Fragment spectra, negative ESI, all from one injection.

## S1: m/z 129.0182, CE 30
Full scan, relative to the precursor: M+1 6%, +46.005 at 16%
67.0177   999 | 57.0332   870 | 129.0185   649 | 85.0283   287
The ion is C5H5O4-. RT 3.7 min.
Peak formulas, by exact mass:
  57.0332 C3H5O-
  67.0177 C4H3O-
  85.0283 C4H5O2-
  129.0185 precursor

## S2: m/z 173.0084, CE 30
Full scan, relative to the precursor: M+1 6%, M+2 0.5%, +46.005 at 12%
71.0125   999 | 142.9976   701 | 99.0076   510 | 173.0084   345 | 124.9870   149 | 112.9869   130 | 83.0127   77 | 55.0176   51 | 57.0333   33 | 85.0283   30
[M-H]-, C6H6O6, O=C1OC(C(O)CO)C(=O)C1=O, Dehydroascorbic acid [level 2]. RT 3.8 min.
Peak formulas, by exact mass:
  55.0176 C3H3O-
  57.0333 C3H5O-
  71.0125 C3H3O2-
  83.0127 C4H3O2-
  85.0283 C4H5O2-
  99.0076 C4H3O3-
  112.9869 C4HO4-
  142.9976 C5H3O5-
  173.0084 precursor

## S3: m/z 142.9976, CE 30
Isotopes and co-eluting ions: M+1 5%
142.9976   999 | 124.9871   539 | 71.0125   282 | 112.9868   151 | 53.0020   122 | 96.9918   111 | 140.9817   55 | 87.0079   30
The ion is C5H3O5-. RT 3.8 min.
Peak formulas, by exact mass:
  53.0020 C3HO-
  71.0125 C3H3O2-
  87.0079 C3H3O3-
  96.9918 C4HO3-
  112.9868 C4HO4-
  142.9976 precursor

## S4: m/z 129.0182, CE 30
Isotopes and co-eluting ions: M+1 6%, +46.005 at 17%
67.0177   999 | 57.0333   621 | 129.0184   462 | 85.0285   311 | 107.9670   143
The ion is C5H5O4-. RT 3.8 min.
Peak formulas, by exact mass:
  57.0333 C3H5O-
  67.0177 C4H3O-
  85.0285 C4H5O2-
  129.0184 precursor

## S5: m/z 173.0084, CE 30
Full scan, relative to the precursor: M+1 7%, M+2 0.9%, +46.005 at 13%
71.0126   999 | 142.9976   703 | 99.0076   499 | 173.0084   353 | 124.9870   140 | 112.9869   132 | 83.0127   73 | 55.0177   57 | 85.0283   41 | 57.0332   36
Dehydroascorbic acid, C6H6O6, [M-H]-, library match (level 2). SMILES C1(C(O)CO)OC(=O)C(=O)C1=O. RT 3.8 min.
Peak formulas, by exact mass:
  55.0177 C3H3O-
  57.0332 C3H5O-
  71.0126 C3H3O2-
  83.0127 C4H3O2-
  85.0283 C4H5O2-
  99.0076 C4H3O3-
  112.9869 C4HO4-
  142.9976 C5H3O5-
  173.0084 precursor

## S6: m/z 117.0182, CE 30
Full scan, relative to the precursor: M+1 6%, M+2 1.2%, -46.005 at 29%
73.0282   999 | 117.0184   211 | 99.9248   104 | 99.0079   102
The ion is C4H5O4-. RT 3.8 min.
Peak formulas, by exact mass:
  73.0282 C3H5O2-
  99.0079 C4H3O3-
  117.0184 precursor

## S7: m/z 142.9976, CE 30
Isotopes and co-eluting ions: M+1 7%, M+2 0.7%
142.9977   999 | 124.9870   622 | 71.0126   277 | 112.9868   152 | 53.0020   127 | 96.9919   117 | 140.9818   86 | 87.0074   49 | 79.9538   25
The ion is C5H3O5-. RT 3.9 min.
Peak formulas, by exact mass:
  53.0020 C3HO-
  71.0126 C3H3O2-
  87.0074 C3H3O3-
  96.9919 C4HO3-
  112.9868 C4HO4-
  142.9977 precursor

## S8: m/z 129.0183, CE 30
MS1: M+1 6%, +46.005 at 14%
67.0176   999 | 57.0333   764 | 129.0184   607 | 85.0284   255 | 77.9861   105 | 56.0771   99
The ion is C5H5O4-. RT 3.9 min.
Peak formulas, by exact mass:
  57.0333 C3H5O-
  67.0176 C4H3O-
  85.0284 C4H5O2-
  129.0184 precursor

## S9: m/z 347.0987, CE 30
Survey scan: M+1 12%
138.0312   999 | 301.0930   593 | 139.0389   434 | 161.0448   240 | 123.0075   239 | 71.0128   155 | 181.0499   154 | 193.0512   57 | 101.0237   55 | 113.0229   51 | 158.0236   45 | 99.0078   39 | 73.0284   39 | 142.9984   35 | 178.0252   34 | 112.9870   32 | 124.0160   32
The ion is C14H19O10-. RT 3.9 min.
Peak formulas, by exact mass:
  71.0128 C3H3O2-
  101.0237 C4H5O3-
  113.0229 C5H5O3-
  139.0389 C7H7O3-
  161.0448 C6H9O5-
  181.0499 C9H9O4-

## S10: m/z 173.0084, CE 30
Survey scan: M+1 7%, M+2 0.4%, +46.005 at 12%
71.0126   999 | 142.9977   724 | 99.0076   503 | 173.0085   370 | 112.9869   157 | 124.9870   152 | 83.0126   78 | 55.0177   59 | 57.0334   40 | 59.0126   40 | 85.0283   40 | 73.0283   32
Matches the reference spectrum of Dehydroascorbic acid. Formula C6H6O6, ion [M-H]-, structure O=C1OC(C(O)CO)C(=O)C1=O. Isomers are not excluded. RT 3.9 min.
Peak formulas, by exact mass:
  55.0177 C3H3O-
  57.0334 C3H5O-
  59.0126 C2H3O2- acetate or sugar cross-ring ion
  71.0126 C3H3O2-
  73.0283 C3H5O2-
  83.0126 C4H3O2-
  85.0283 C4H5O2-
  99.0076 C4H3O3-
  112.9869 C4HO4-
  142.9977 C5H3O5-
  173.0085 precursor

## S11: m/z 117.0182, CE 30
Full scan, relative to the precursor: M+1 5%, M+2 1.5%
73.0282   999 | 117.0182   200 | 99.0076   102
The ion is C4H5O4-. RT 3.9 min.
Peak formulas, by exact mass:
  73.0282 C3H5O2-
  99.0076 C4H3O3-
  117.0182 precursor

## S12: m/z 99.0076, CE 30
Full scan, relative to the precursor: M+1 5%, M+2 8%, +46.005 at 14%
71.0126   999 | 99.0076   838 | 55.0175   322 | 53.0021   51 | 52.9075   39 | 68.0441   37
The ion is C4H3O3-. RT 3.9 min.
Peak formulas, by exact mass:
  53.0021 C3HO-
  55.0175 C3H3O-
  71.0126 C3H3O2-
  99.0076 precursor

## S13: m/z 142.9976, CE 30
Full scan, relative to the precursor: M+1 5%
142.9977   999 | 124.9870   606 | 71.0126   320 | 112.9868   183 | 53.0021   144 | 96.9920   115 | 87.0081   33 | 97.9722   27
The ion is C5H3O5-. RT 3.9 min.
Peak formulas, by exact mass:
  53.0021 C3HO-
  71.0126 C3H3O2-
  87.0081 C3H3O3-
  96.9920 C4HO3-
  112.9868 C4HO4-
  142.9977 precursor

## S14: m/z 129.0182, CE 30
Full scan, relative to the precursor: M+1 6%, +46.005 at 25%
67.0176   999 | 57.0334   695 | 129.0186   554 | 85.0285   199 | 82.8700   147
The ion is C5H5O4-. RT 3.9 min.
Peak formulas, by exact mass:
  57.0334 C3H5O-
  67.0176 C4H3O-
  85.0285 C4H5O2-
  129.0186 precursor

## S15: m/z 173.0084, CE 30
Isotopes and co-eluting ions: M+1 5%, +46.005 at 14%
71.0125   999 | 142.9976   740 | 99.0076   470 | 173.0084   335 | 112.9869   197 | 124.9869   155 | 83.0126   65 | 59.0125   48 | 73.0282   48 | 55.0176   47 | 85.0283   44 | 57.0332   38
Putatively Dehydroascorbic acid (C6H6O6, [M-H]-): O=C1OC(C(O)CO)C(=O)C1=O. RT 3.9 min.
Peak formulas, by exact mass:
  55.0176 C3H3O-
  57.0332 C3H5O-
  59.0125 C2H3O2- acetate or sugar cross-ring ion
  71.0125 C3H3O2-
  73.0282 C3H5O2-
  83.0126 C4H3O2-
  85.0283 C4H5O2-
  99.0076 C4H3O3-
  112.9869 C4HO4-
  142.9976 C5H3O5-
  173.0084 precursor

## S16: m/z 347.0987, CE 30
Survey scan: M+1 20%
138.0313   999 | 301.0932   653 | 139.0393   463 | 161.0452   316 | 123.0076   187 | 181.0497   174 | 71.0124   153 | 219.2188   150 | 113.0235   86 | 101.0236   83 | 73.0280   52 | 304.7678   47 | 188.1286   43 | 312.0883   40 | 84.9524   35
The ion is C14H19O10-. Class: Organooxygen compounds. RT 3.9 min.
Peak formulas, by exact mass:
  71.0124 C3H3O2-
  73.0280 C3H5O2-
  101.0236 C4H5O3-
  113.0235 C5H5O3-
  139.0393 C7H7O3-
  161.0452 C6H9O5-
  181.0497 C9H9O4-

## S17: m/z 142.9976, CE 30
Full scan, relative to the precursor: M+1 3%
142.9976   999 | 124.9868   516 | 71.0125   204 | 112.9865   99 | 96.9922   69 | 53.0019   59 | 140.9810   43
The ion is C5H3O5-. RT 4.0 min.
Peak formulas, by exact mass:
  53.0019 C3HO-
  71.0125 C3H3O2-
  96.9922 C4HO3-
  112.9865 C4HO4-
  142.9976 precursor

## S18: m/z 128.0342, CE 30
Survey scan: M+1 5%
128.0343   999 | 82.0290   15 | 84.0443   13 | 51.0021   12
The ion is C5H6NO3-. RT 4.0 min.
Peak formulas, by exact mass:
  82.0290 C4H4NO-
  84.0443 C4H6NO-
  128.0343 precursor

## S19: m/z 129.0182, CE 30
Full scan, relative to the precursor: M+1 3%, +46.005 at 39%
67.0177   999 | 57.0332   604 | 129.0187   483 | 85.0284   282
The ion is C5H5O4-. RT 4.0 min.
Peak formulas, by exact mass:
  57.0332 C3H5O-
  67.0177 C4H3O-
  85.0284 C4H5O2-
  129.0187 precursor

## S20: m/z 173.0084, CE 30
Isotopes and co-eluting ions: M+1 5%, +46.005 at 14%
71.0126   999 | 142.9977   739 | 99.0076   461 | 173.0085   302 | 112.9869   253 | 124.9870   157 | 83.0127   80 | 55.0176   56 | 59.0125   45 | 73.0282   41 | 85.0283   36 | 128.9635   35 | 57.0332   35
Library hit: Dehydroascorbic acid; C6H6O6; [M-H]-; O=C1OC(C(O)CO)C(=O)C1=O. A positional isomer or stereoisomer could give the same spectrum. RT 4.0 min.
Peak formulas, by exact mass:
  55.0176 C3H3O-
  57.0332 C3H5O-
  59.0125 C2H3O2- acetate or sugar cross-ring ion
  71.0126 C3H3O2-
  73.0282 C3H5O2-
  83.0127 C4H3O2-
  85.0283 C4H5O2-
  99.0076 C4H3O3-
  112.9869 C4HO4-
  142.9977 C5H3O5-
  173.0085 precursor

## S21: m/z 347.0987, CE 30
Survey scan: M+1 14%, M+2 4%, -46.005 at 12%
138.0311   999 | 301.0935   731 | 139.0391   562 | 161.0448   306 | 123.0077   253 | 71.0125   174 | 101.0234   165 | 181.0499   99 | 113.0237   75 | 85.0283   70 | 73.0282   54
The ion is C14H19O10-. Class: Organooxygen compounds. RT 4.0 min.
Peak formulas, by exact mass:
  71.0125 C3H3O2-
  73.0282 C3H5O2-
  85.0283 C4H5O2-
  101.0234 C4H5O3-
  113.0237 C5H5O3-
  139.0391 C7H7O3-
  161.0448 C6H9O5-
  181.0499 C9H9O4-

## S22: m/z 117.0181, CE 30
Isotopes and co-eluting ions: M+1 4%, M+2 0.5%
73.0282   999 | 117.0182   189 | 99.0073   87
The ion is C4H5O4-. RT 4.0 min.
Peak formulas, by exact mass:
  73.0282 C3H5O2-
  99.0073 C4H3O3-
  117.0182 precursor

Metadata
Sample origin: Arabidopsis thaliana
MS platform: Thermo Q Exactive HF hybrid Orbitrap
Run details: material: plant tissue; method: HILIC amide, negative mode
Title: Arabidopsis Nit1 knockout metabolomics
